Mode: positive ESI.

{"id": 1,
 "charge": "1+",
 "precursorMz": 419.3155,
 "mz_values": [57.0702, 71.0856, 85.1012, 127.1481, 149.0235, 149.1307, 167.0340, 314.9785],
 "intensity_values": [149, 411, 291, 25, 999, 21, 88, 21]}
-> Precursor ion composition C26H43O4+; no structure assigned. Elutes at 30.7 min.
Fragment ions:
- 57.0702 C4H9+
- 71.0856 C5H11+
- 85.1012 C6H13+
- 149.0235 C8H5O3+
- 167.0340 C8H7O4+

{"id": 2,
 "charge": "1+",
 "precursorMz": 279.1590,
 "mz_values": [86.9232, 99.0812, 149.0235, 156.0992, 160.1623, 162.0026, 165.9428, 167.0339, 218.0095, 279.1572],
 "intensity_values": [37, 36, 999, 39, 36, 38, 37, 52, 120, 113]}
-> Ion C16H23O4+, likely [M+H]+ of C16H22O4; structure open. Likely class: Benzene and substituted derivatives. Elutes at 31.0 min.
Structure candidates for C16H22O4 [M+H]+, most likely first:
- Diisobutyl phthalate, CC(C)COC(=O)c1ccccc1C(=O)OCC(C)C, p=22%
- Dibutyl phthalate, CCCCOC(=O)c1ccccc1C(=O)OCCCC, p=6%
- Octyl hydrogen phthalate, CCCCCCCCOC(=O)c1ccccc1C(=O)O, p=5%
- not listed, p=67%
Fragment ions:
- 149.0235 C8H5O3+
- 167.0339 C8H7O4+
- 279.1572 precursor

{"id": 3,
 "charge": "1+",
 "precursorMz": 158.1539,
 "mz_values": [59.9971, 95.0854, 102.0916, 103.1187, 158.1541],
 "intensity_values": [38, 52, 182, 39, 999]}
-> Ion C9H20NO+, likely [M+H]+ of C9H19NO; structure open. Elutes at 31.0 min.
Fragment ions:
- 95.0854 C7H11+
- 102.0916 C5H12NO+
- 158.1541 precursor

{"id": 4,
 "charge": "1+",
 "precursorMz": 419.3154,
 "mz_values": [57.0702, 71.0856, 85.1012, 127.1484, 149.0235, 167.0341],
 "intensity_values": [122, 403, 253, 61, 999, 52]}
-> The ion is best explained as C26H43O4+. Elutes at 31.4 min.
Fragment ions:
- 57.0702 C4H9+
- 71.0856 C5H11+
- 85.1012 C6H13+
- 127.1484 C9H19+
- 149.0235 C8H5O3+
- 167.0341 C8H7O4+

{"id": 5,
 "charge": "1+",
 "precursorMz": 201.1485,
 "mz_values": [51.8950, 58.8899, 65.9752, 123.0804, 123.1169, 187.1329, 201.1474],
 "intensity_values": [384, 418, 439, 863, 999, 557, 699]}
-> The ion is C11H21O3+. Elutes at 31.7 min.
Fragment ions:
- 123.0804 C8H11O+
- 123.1169 C9H15+
- 187.1329 C10H19O3+
- 201.1474 precursor

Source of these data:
Source given for the study: environmental samples
Study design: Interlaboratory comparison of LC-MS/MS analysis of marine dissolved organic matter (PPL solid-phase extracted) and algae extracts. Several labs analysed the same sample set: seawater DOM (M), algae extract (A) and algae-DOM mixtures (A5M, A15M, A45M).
Material: algae extract 5% in marine DOM
Extract: PPL solid-phase extraction
Method: laboratory 24
Study: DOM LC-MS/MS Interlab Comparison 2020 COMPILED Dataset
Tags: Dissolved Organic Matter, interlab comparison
